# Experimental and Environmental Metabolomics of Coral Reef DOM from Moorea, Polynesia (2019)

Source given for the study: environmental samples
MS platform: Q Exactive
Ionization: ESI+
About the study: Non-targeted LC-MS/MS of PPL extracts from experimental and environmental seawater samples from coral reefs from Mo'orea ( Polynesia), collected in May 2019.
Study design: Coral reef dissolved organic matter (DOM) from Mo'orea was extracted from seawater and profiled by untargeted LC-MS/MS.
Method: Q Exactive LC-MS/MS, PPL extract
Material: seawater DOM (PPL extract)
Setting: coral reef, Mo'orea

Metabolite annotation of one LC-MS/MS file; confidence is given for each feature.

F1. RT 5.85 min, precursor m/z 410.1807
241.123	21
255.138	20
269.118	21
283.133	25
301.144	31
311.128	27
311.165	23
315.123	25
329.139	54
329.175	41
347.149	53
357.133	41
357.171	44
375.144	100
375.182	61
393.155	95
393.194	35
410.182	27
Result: C20H28NO8+; most likely C20H24O8 as [M+NH4]+. No structure assigned.
Annotated peaks: 410.182: precursor; 393.155: C20H25O8+ (loss of NH3); 375.144: C20H23O7+ (loss of H2O + NH3); 357.133: C20H21O6+ (loss of 2 H2O + NH3); 347.149: C19H23O6+ (loss of CH5NO2); 329.139: C19H21O5+ (loss of CH7NO3); 315.123: C18H19O5+ (loss of C2H9NO3); 311.128: C19H19O4+ (loss of CH9NO4); 301.144: C18H21O4+; 283.133: C18H19O3+; 269.118: C17H17O3+; 255.138: C17H19O2+; 241.123: C16H17O2+

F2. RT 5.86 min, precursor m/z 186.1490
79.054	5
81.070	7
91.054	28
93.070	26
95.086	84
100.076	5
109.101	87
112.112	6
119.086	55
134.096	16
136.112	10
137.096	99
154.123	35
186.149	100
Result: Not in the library, but it fragments like gabapentin (NCC1(CC(=O)O)CCCCC1) offset by +14.0157 = +CH2. 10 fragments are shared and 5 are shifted. Formula C10H19NO2, [M+H]+. Treat the relationship as a lead only.
Annotated peaks: 186.149: precursor; 154.123: C9H16NO+ (loss of CH4O); 137.096: C9H13O+ (loss of CH7NO); 136.112: C9H14N+ (loss of CH6O2); 119.086: C9H11+ (loss of CH9NO2); 112.112: C7H14N+ (loss of C3H6O2); 109.101: C8H13+ (loss of C2H7NO2); 95.086: C7H11+ (loss of C3H9NO2); 93.070: C7H9+ (loss of C3H11NO2); 91.054: C7H7+ (loss of C3H13NO2); 81.070: C6H9+; 79.054: C6H7+

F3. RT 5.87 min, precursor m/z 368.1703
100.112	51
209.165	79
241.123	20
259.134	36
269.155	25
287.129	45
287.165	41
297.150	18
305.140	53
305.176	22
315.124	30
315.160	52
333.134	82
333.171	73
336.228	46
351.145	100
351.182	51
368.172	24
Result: The ion is C18H26NO7+.
Annotated peaks: 368.172: precursor; 351.145: C18H23O7+ (loss of NH3); 333.134: C18H21O6+ (loss of H2O + NH3); 315.124: C18H19O5+ (loss of 2 H2O + NH3); 287.129: C17H19O4+ (loss of CH7NO3); 259.134: C16H19O3+; 241.123: C16H17O2+
